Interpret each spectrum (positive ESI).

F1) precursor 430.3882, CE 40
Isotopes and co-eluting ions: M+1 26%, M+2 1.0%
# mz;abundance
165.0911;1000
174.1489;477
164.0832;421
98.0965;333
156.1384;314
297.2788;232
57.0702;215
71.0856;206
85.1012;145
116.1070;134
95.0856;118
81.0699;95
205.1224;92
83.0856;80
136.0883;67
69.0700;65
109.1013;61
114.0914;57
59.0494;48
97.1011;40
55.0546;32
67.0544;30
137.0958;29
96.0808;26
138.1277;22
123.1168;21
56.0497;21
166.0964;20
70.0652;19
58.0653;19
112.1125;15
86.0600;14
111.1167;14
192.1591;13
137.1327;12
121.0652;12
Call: Ion C25H52NO4+, likely [M+H]+ of C25H51NO4; structure open. (p = 0.98). RT 3.5 min.
Possible structures for C25H51NO4 [M+H]+ (probability): CCCCCCCCCCCCCCCC(=O)OC(C)CN(CC(C)O)CC(C)O (in silico) (0.13); not listed (0.87)
Assigned peaks: 297.2788 C19H37O2+; 174.1489 C9H20NO2+; 165.0911 C10H13O2+; 156.1384 C9H18NO+; 116.1070 C6H14NO+; 114.0914 C6H12NO+; 109.1013 C8H13+; 98.0965 C6H12N+; 95.0856 C7H11+; 85.1012 C6H13+; 83.0856 C6H11+; 81.0699 C6H9+; 71.0856 C5H11+; 69.0700 C5H9+; 59.0494 C3H7O+; 57.0702 C4H9+

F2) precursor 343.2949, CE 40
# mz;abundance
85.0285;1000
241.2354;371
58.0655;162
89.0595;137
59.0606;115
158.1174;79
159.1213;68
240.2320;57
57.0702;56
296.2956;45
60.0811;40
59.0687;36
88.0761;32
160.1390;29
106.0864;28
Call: The ion is C19H39N2O3+. (p = 0.98). RT 5.8 min.
Possible structures (probability): CCCCCCCCCCCC(=O)NC(CC(=O)O)C[N+](C)(C)C as [M]+ (in silico) (0.15); Lauramidopropyl betaine, CCCCCCCCCCCC(=O)NCCC[N+](C)(C)CC(=O)[O-] as [M+H]+ (0.07); not listed (0.78)
Assigned peaks: 240.2320 C15H30NO+; 158.1174 C8H16NO2+; 85.0285 C4H5O2+; 59.0606 C2H7N2+; 58.0655 C3H8N+; 57.0702 C4H9+

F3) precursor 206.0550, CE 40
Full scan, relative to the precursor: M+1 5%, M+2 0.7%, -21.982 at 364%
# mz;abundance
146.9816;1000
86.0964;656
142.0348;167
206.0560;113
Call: The ion is C5H14NNaO4P+. (p = 0.99). RT 10.7 min.
Possible structures for C5H14NO4P [M+Na]+ (probability): Phosphocholine, C[N+](C)(C)CCOP(=O)([O-])O (0.32); not listed (0.68)
Assigned peaks: 206.0560 precursor; 146.9816 C2H5NaO4P+; 86.0964 C5H12N+

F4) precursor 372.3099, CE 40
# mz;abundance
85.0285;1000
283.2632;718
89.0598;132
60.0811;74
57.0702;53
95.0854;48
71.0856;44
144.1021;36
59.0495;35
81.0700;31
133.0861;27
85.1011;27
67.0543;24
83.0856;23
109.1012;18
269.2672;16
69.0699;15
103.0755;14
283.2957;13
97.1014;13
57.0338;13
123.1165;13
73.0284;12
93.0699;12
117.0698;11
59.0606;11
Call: Level 3: C21H42NO4 | [M]+ | CAR 14:0 or isomer. RT 4.3 min.
Assigned peaks: 144.1021 C7H14NO2+; 109.1012 C8H13+; 95.0854 C7H11+; 85.1011 C6H13+; 85.0285 C4H5O2+; 81.0700 C6H9+; 71.0856 C5H11+; 69.0699 C5H9+; 60.0811 C3H10N+; 57.0702 C4H9+; 57.0338 C3H5O+

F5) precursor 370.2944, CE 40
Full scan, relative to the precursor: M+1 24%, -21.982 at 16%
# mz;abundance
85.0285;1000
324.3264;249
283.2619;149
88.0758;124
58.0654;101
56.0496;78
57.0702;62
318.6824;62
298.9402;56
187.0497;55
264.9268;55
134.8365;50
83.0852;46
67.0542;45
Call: The ion is C21H40NO4+. (p = 0.91). RT 5.8 min.
Assigned peaks: 88.0758 C4H10NO+; 85.0285 C4H5O2+; 83.0852 C6H11+; 67.0542 C5H7+; 58.0654 C3H8N+; 57.0702 C4H9+; 56.0496 C3H6N+

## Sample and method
Organism: Mus musculus
Acquired on: Thermo Q Exactive Orbitrap
This injection: genotype: control (Arg1fl/fl); material: tumor interstitial fluid (pancreatic ductal adenocarcinoma); chromatography: HILIC; XBridge Amide (100 x 4.6mm,3.5um)
Title: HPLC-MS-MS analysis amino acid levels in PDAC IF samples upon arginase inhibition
